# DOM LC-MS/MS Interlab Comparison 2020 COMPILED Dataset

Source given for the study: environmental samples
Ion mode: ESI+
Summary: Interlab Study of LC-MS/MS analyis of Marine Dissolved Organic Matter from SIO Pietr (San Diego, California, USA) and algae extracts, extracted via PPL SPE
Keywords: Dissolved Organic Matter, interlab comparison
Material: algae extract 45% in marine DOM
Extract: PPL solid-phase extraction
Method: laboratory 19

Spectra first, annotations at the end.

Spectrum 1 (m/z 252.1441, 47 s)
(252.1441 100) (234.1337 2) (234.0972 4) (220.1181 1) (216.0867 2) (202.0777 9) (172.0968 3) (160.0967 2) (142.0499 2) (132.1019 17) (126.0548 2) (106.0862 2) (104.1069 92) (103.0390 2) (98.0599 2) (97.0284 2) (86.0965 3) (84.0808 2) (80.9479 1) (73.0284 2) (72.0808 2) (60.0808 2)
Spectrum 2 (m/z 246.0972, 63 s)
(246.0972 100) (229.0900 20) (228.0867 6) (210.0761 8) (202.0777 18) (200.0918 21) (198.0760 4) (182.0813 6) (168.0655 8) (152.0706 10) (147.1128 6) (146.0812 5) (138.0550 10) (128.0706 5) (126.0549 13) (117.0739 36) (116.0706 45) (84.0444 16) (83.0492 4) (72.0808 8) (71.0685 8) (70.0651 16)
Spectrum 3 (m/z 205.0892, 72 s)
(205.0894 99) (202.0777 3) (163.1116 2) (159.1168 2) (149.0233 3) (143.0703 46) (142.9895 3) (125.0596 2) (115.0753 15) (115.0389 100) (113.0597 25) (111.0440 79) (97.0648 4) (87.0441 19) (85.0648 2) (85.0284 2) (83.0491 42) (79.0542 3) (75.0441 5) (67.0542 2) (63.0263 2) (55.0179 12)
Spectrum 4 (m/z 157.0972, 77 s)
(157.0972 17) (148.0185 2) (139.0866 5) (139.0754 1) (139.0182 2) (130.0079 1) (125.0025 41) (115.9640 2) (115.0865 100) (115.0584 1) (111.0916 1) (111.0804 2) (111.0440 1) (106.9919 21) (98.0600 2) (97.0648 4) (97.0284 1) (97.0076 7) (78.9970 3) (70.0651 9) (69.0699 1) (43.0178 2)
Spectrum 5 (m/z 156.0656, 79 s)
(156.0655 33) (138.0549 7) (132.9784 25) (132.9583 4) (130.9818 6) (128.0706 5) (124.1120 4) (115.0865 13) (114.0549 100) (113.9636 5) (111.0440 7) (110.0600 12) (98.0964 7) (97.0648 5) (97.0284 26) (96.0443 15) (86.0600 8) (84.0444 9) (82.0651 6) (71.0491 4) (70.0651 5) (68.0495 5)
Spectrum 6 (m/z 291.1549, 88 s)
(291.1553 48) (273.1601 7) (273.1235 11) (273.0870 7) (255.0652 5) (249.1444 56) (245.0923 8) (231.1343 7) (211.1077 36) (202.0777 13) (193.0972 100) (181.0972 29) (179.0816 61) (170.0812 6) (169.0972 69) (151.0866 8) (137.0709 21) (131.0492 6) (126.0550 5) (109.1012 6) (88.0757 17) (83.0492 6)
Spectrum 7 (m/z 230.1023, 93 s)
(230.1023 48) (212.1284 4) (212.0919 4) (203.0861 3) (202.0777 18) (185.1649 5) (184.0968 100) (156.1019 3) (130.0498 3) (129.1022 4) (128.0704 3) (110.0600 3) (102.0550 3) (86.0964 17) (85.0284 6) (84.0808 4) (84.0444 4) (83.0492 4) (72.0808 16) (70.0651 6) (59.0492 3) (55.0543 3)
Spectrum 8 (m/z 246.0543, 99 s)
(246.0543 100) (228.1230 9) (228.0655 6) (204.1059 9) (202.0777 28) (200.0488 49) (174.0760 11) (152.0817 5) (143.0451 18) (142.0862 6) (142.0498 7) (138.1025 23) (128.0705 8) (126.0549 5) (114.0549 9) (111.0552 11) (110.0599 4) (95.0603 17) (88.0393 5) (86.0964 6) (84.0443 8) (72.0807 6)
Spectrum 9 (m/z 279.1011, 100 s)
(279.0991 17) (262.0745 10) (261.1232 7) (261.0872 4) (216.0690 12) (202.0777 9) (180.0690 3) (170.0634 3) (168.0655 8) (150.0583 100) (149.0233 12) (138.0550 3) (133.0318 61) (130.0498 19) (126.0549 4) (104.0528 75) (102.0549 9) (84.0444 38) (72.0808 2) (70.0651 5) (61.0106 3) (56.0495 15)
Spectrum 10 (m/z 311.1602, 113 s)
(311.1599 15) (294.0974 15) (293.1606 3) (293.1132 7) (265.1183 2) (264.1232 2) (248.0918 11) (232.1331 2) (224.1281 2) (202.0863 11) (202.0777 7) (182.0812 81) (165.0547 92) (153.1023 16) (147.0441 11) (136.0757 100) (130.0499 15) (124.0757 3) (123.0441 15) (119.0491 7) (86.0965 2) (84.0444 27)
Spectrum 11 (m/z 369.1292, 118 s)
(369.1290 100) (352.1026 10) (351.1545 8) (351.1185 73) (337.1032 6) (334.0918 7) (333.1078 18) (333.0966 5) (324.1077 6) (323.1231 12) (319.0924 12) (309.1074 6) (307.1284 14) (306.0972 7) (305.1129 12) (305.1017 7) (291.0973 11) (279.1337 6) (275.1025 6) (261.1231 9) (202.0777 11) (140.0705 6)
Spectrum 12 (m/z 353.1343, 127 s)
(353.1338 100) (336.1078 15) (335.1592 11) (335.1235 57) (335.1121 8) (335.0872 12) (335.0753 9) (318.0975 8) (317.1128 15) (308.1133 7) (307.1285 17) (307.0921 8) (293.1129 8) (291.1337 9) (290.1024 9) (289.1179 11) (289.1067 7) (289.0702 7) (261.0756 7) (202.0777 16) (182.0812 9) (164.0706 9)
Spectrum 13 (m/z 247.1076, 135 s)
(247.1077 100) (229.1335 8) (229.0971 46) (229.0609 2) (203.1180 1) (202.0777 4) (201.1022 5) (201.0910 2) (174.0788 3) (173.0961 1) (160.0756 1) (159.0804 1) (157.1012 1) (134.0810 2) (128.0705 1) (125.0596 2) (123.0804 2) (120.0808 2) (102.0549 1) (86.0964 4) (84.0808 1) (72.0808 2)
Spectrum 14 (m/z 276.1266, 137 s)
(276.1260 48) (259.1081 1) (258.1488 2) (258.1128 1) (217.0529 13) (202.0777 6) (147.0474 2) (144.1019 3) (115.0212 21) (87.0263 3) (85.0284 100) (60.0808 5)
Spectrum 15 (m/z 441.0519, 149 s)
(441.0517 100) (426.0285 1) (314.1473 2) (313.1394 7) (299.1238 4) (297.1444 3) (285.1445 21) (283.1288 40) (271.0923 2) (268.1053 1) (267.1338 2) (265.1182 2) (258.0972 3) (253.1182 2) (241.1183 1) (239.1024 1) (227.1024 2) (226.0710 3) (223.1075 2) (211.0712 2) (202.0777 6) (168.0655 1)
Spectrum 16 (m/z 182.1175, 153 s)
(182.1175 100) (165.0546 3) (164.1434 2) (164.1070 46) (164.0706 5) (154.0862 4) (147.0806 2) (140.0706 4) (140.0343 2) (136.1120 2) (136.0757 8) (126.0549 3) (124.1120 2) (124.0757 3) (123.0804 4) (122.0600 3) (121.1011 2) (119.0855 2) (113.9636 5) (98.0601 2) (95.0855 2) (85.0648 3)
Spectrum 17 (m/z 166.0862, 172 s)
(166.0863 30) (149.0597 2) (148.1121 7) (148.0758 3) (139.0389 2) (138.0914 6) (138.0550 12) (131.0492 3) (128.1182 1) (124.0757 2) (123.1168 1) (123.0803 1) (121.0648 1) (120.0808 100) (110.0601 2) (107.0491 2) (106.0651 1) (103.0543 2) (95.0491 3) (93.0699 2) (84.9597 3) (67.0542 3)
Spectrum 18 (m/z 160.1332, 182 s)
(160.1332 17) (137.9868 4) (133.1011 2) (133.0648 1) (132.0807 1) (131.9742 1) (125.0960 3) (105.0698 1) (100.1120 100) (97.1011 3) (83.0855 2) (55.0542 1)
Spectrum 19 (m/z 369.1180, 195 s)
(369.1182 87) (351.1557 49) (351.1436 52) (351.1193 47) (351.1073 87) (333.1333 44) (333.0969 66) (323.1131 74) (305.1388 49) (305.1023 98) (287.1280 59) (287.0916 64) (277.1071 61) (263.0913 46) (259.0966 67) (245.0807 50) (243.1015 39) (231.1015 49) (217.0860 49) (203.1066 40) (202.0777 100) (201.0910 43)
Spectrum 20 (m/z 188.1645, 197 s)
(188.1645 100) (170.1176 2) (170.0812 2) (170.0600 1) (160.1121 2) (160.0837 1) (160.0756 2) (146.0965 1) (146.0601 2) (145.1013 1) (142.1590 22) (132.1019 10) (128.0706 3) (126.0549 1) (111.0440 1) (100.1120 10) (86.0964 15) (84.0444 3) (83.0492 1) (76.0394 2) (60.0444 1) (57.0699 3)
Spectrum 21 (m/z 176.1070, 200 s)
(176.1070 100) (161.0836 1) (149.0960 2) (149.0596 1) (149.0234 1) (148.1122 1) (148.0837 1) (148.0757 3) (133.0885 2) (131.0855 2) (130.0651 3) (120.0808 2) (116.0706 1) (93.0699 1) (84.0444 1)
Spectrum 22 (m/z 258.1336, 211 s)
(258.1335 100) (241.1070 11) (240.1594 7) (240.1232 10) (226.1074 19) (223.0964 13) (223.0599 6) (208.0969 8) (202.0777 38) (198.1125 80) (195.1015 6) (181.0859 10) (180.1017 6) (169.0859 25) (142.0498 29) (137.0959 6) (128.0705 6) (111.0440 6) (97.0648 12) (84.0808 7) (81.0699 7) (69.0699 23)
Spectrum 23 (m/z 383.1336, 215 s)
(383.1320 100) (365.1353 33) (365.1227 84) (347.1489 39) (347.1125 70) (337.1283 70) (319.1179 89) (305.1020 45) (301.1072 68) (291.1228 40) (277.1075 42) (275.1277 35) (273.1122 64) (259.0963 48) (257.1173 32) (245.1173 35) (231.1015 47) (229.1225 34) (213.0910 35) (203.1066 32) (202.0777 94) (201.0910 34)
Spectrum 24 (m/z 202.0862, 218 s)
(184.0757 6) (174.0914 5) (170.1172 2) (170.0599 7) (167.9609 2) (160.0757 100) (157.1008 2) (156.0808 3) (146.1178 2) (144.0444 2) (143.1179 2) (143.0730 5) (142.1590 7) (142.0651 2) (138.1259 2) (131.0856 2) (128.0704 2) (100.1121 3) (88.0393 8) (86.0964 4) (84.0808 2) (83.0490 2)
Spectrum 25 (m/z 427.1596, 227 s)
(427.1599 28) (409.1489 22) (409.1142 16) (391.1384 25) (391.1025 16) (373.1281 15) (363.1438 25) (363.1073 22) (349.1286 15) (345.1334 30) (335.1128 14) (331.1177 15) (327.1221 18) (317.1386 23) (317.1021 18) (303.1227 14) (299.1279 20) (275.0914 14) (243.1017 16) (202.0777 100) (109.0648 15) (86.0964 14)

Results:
1 (252.1441): Ion formula probably C10H22NO6+.
Assigned peaks: 104.1069 C5H14NO+ | 132.1019 C6H14NO2+ | 252.1441 C10H22NO6+ precursor
2 (246.0972): The ion is C10H16NO6+.
Assigned peaks: 70.0651 C4H8N+ | 72.0808 C4H10N+ | 83.0492 C5H7O+ | 84.0444 C4H6NO+ | 116.0706 C5H10NO2+ | 126.0549 C6H8NO2+ | 128.0706 C6H10NO2+ | 138.0550 C7H8NO2+ | 146.0812 C6H12NO3+ | 152.0706 C8H10NO2+ (loss of C2H6O4) | 168.0655 C8H10NO3+ (loss of C2H6O3) | 182.0813 C9H12NO3+ (loss of CH2O2 + H2O) | 198.0760 C9H12NO4+ (loss of CH4O2) | 200.0918 C9H14NO4+ (loss of CH2O2) | 210.0761 C10H12NO4+ (loss of 2 H2O) | 228.0867 C10H14NO5+ (loss of H2O) | 246.0972 C10H16NO6+ precursor
3 (205.0892): Ion formula probably C9H17O3S+.
Assigned peaks: 55.0179 C3H3O+ | 75.0441 C3H7O2+ | 83.0491 C5H7O+ | 87.0441 C4H7O2+ | 111.0440 C6H7O2+ (loss of C3H10OS) | 113.0597 C6H9O2+ (loss of C3H8OS) | 115.0389 C5H7O3+ (loss of C4H10S) | 115.0753 C6H11O2+ (loss of C3H6OS) | 143.0703 C7H11O3+ (loss of C2H6S) | 205.0894 C9H17O3S+ precursor
4 (157.0972): Likely formula C7H12N2O2 ([M+H]+, ion C7H13N2O2+).
Assigned peaks: 70.0651 C4H8N+ (loss of C3H5NO2) | 115.0865 C5H11N2O+ (loss of C2H2O) | 139.0866 C7H11N2O+ (loss of H2O) | 157.0972 C7H13N2O2+ precursor
5 (156.0656): The ion is C7H10NO3+.
Assigned peaks: 68.0495 C4H6N+ (loss of C3H4O3) | 70.0651 C4H8N+ (loss of C3H2O3) | 71.0491 C4H7O+ (loss of C3H3NO2) | 82.0651 C5H8N+ (loss of C2H2O3) | 84.0444 C4H6NO+ (loss of C3H4O2) | 86.0600 C4H8NO+ (loss of C3H2O2) | 96.0443 C5H6NO+ (loss of C2H4O2) | 97.0284 C5H5O2+ (loss of C2H5NO) | 97.0648 C6H9O+ (loss of CHNO2) | 110.0600 C6H8NO+ (loss of CH2O2) | 111.0440 C6H7O2+ (loss of CH3NO) | 114.0549 C5H8NO2+ (loss of C2H2O) | 128.0706 C6H10NO2+ (loss of CO) | 138.0549 C7H8NO2+ (loss of H2O) | 156.0655 C7H10NO3+ precursor
6 (291.1549): Likely formula C12H22N2O6 ([M+H]+, ion C12H23N2O6+).
Assigned peaks: 83.0492 C5H7O+ | 88.0757 C4H10NO+ | 109.1012 C8H13+ | 126.0550 C6H8NO2+ | 131.0492 C9H7O+ | 137.0709 C7H9N2O+ | 151.0866 C8H11N2O+ | 169.0972 C8H13N2O2+ | 170.0812 C8H12NO3+ | 179.0816 C9H11N2O2+ | 181.0972 C9H13N2O2+ | 193.0972 C10H13N2O2+ (loss of C2H10O4) | 211.1077 C10H15N2O3+ (loss of C2H8O3) | 231.1343 C10H19N2O4+ (loss of C2H4O2) | 249.1444 C10H21N2O5+ (loss of C2H2O) | 291.1553 C12H23N2O6+ precursor
7 (230.1023): The ion is C10H16NO5+. Likely class: Carboxylic acids and derivatives.
Assigned peaks: 70.0651 C4H8N+ | 72.0808 C4H10N+ | 85.0284 C4H5O2+ | 86.0964 C5H12N+ | 184.0968 C9H14NO3+ (loss of CH2O2) | 230.1023 C10H16NO5+ precursor
8 (246.0543): The ion is C8H12N3O4S+.
Assigned peaks: 72.0807 C4H10N+ | 84.0443 C4H6NO+ | 86.0964 C5H12N+ | 88.0393 C3H6NO2+ | 95.0603 C5H7N2+ | 110.0599 C6H8NO+ | 111.0552 C5H7N2O+ | 114.0549 C5H8NO2+ | 126.0549 C6H8NO2+ | 128.0705 C6H10NO2+ | 138.1025 C7H12N3+ | 142.0498 C6H8NO3+ | 142.0862 C7H12NO2+ | 143.0451 C5H7N2O3+ | 152.0817 C7H10N3O+ (loss of CH2O3S) | 174.0760 C7H12NO4+ (loss of CN2S) | 200.0488 C7H10N3O2S+ (loss of CH2O2) | 246.0543 C8H12N3O4S+ precursor
9 (279.1011): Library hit: gamma-Glutamylmethionine; C10H18N2O5S; [M+H]+; CSCCC(NC(=O)CCC(N)C(=O)O)C(=O)O.
Assigned peaks: 56.0495 C3H6N+ | 61.0106 C2H5S+ | 84.0444 C4H6NO+ | 102.0549 C4H8NO2+ (*CCC(N)C(=O)O) | 104.0528 C4H10NS+ | 130.0498 C5H8NO3+ (*C(=O)CCC(N)C(=O)O) | 133.0318 C5H9O2S+ (*C(CCSC)C(=O)O) | 150.0583 C5H12NO2S+ (*NC(CCSC)C(=O)O) | 168.0655 C8H10NO3+ | 170.0634 C8H12NOS+ | 216.0690 C9H14NO3S+ (loss of CH5NO2) | 262.0745 C10H16NO5S+ (loss of NH3) | 279.0991 C10H19N2O5S+ precursor
10 (311.1602): The ion is C15H23N2O5+.
Assigned peaks: 84.0444 C4H6NO+ | 119.0491 C8H7O+ | 123.0441 C7H7O2+ | 130.0499 C5H8NO3+ | 136.0757 C8H10NO+ | 147.0441 C9H7O2+ | 153.1023 C8H13N2O+ | 165.0547 C9H9O3+ | 182.0812 C9H12NO3+ | 248.0918 C13H14NO4+ (loss of C2H9NO) | 311.1599 C15H23N2O5+ precursor
11 (369.1292): Likely formula C16H20N2O8 ([M+H]+, ion C16H21N2O8+).
Assigned peaks: 140.0705 C7H10NO2+ | 261.1231 C14H17N2O3+ | 275.1025 C14H15N2O4+ (loss of C2H6O4) | 279.1337 C14H19N2O4+ (loss of C2H2O4) | 291.0973 C14H15N2O5+ (loss of C2H6O3) | 305.1129 C15H17N2O5+ (loss of CH2O2 + H2O) | 306.0972 C15H16NO6+ (loss of CH5NO2) | 307.1284 C15H19N2O5+ (loss of CH2O3) | 309.1074 C14H17N2O6+ (loss of C2H4O2) | 319.0924 C15H15N2O6+ (loss of CH6O2) | 323.1231 C15H19N2O6+ (loss of CH2O2) | 324.1077 C15H18NO7+ (loss of CH3NO) | 333.1078 C16H17N2O6+ (loss of 2 H2O) | 334.0918 C16H16NO7+ (loss of H2O + NH3) | 337.1032 C15H17N2O7+ (loss of CH4O) | 351.1185 C16H19N2O7+ (loss of H2O) | 352.1026 C16H18NO8+ (loss of NH3) | 369.1290 C16H21N2O8+ precursor
12 (353.1343): The ion is C16H21N2O7+.
Assigned peaks: 164.0706 C9H10NO2+ | 182.0812 C9H12NO3+ | 261.0756 C14H13O5+ (loss of C2H8N2O2) | 289.0702 C15H13O6+ (loss of CH8N2O) | 289.1179 C15H17N2O4+ (loss of CH2O2 + H2O) | 290.1024 C15H16NO5+ (loss of CH5NO2) | 291.1337 C15H19N2O4+ (loss of CH2O3) | 293.1129 C14H17N2O5+ (loss of C2H4O2) | 307.0921 C14H15N2O6+ (loss of C2H6O) | 307.1285 C15H19N2O5+ (loss of CH2O2) | 308.1133 C15H18NO6+ (loss of CH3NO) | 317.1128 C16H17N2O5+ (loss of 2 H2O) | 318.0975 C16H16NO6+ (loss of H2O + NH3) | 335.1235 C16H19N2O6+ (loss of H2O) | 336.1078 C16H18NO7+ (loss of NH3) | 353.1338 C16H21N2O7+ precursor
13 (247.1076): Likely formula C13H14N2O3 ([M+H]+, ion C13H15N2O3+).
Assigned peaks: 72.0808 C4H10N+ | 120.0808 C8H10N+ | 125.0596 C7H9O2+ | 201.1022 C12H13N2O+ (loss of CH2O2) | 229.0971 C13H13N2O2+ (loss of H2O) | 247.1077 C13H15N2O3+ precursor
14 (276.1266): Ion formula probably C12H22NO4S+.
Assigned peaks: 60.0808 C3H10N+ | 85.0284 C4H5O2+ | 115.0212 C5H7OS+ | 217.0529 C9H13O4S+ (loss of C3H9N) | 276.1260 C12H22NO4S+ precursor
15 (441.0519): Not annotated.
16 (182.1175): Likely formula C10H15NO2 ([M+H]+, ion C10H16NO2+).
Assigned peaks: 85.0648 C5H9O+ (loss of C5H7NO) | 98.0601 C5H8NO+ (loss of C5H8O) | 119.0855 C9H11+ (loss of CH5NO2) | 122.0600 C7H8NO+ (loss of C3H8O) | 124.0757 C7H10NO+ (loss of C3H6O) | 126.0549 C6H8NO2+ (loss of C4H8) | 136.0757 C8H10NO+ (loss of C2H6O) | 136.1120 C9H14N+ (loss of CH2O2) | 140.0706 C7H10NO2+ (loss of C3H6) | 147.0806 C10H11O+ (loss of H2O + NH3) | 154.0862 C8H12NO2+ (loss of C2H4) | 164.1070 C10H14NO+ (loss of H2O) | 182.1175 C10H16NO2+ precursor
17 (166.0862): The ion is C9H12NO2+.
Assigned peaks: 120.0808 C8H10N+ (loss of CH2O2) | 138.0550 C7H8NO2+ (loss of C2H4) | 138.0914 C8H12NO+ (loss of CO) | 166.0863 C9H12NO2+ precursor
18 (160.1332): The ion is C8H18NO2+. Likely class: Carboxylic acids and derivatives.
Assigned peaks: 100.1120 C6H14N+ (loss of C2H4O2) | 160.1332 C8H18NO2+ precursor
19 (369.1180): Likely formula C17H20O9 ([M+H]+, ion C17H21O9+).
Assigned peaks: 201.0910 C13H13O2+ | 203.1066 C13H15O2+ | 217.0860 C13H13O3+ | 231.1015 C14H15O3+ | 243.1015 C15H15O3+ | 245.0807 C14H13O4+ | 259.0966 C15H15O4+ | 263.0913 C14H15O5+ | 277.1071 C15H17O5+ (loss of C2H4O4) | 287.0916 C16H15O5+ (loss of CH6O4) | 305.1023 C16H17O6+ (loss of CH2O2 + H2O) | 323.1131 C16H19O7+ (loss of CH2O2) | 333.0969 C17H17O7+ (loss of 2 H2O) | 351.1073 C17H19O8+ (loss of H2O) | 369.1182 C17H21O9+ precursor
20 (188.1645): Likely formula C10H21NO2 ([M+H]+, ion C10H22NO2+).
Assigned peaks: 57.0699 C4H9+ | 60.0444 C2H6NO+ | 76.0394 C2H6NO2+ | 83.0492 C5H7O+ | 84.0444 C4H6NO+ | 86.0964 C5H12N+ | 100.1120 C6H14N+ (loss of C4H8O2) | 132.1019 C6H14NO2+ (loss of C4H8) | 142.1590 C9H20N+ (loss of CH2O2) | 188.1645 C10H22NO2+ precursor
Chance of each structure for C10H21NO2 [M+H]+: 2-(dibutylamino)acetic acid, CCCCN(CCCC)CC(=O)O, p=32% | none of these, p=68%
21 (176.1070): The ion is C11H14NO+.
Assigned peaks: 84.0444 C4H6NO+ (loss of C7H8) | 93.0699 C7H9+ (loss of C4H5NO) | 120.0808 C8H10N+ (loss of C3H4O) | 130.0651 C9H8N+ (loss of C2H6O) | 131.0855 C10H11+ (loss of CH3NO) | 148.0757 C9H10NO+ (loss of C2H4) | 148.1122 C10H14N+ (loss of CO) | 149.0960 C10H13O+ (loss of HCN) | 161.0836 C10H11NO+• | 176.1070 C11H14NO+ precursor
22 (258.1336): The ion is C12H20NO5+.
Assigned peaks: 69.0699 C5H9+ | 81.0699 C6H9+ | 84.0808 C5H10N+ | 97.0648 C6H9O+ | 111.0440 C6H7O2+ | 128.0705 C6H10NO2+ | 142.0498 C6H8NO3+ | 169.0859 C9H13O3+ (loss of C3H7NO2) | 180.1017 C10H14NO2+ (loss of C2H6O3) | 181.0859 C10H13O3+ (loss of C2H7NO2) | 195.1015 C11H15O3+ (loss of CH5NO2) | 198.1125 C10H16NO3+ (loss of C2H4O2) | 208.0969 C11H14NO3+ (loss of CH6O2) | 223.0964 C12H15O4+ (loss of H2O + NH3) | 226.1074 C11H16NO4+ (loss of CH4O) | 240.1232 C12H18NO4+ (loss of H2O) | 241.1070 C12H17O5+ (loss of NH3) | 258.1335 C12H20NO5+ precursor
23 (383.1336): The ion is C18H23O9+.
Assigned peaks: 201.0910 C13H13O2+ | 203.1066 C13H15O2+ | 213.0910 C14H13O2+ | 229.1225 C15H17O2+ | 231.1015 C14H15O3+ | 245.1173 C15H17O3+ | 257.1173 C16H17O3+ | 259.0963 C15H15O4+ | 273.1122 C16H17O4+ | 275.1277 C16H19O4+ | 277.1075 C15H17O5+ | 291.1228 C16H19O5+ (loss of C2H4O4) | 301.1072 C17H17O5+ (loss of CH6O4) | 305.1020 C16H17O6+ (loss of C2H6O3) | 319.1179 C17H19O6+ (loss of CH2O2 + H2O) | 337.1283 C17H21O7+ (loss of CH2O2) | 347.1125 C18H19O7+ (loss of 2 H2O) | 365.1227 C18H21O8+ (loss of H2O) | 383.1320 C18H23O9+ precursor
24 (202.0862): No annotation.
25 (427.1596): Level 4: C20H26O10 | [M+H]+.
Assigned peaks: 109.0648 C7H9O+ | 243.1017 C15H15O3+ | 275.0914 C15H15O5+ | 299.1279 C18H19O4+ | 303.1227 C17H19O5+ | 317.1021 C17H17O6+ | 317.1386 C18H21O5+ | 327.1221 C19H19O5+ | 331.1177 C18H19O6+ (loss of C2H8O4) | 335.1128 C17H19O7+ (loss of C3H8O3) | 345.1334 C19H21O6+ (loss of CH6O4) | 349.1286 C18H21O7+ (loss of C2H6O3) | 363.1073 C18H19O8+ (loss of C2H8O2) | 363.1438 C19H23O7+ (loss of CH2O2 + H2O) | 373.1281 C20H21O7+ (loss of 3 H2O) | 391.1384 C20H23O8+ (loss of 2 H2O) | 409.1489 C20H25O9+ (loss of H2O) | 427.1599 C20H27O10+ precursor
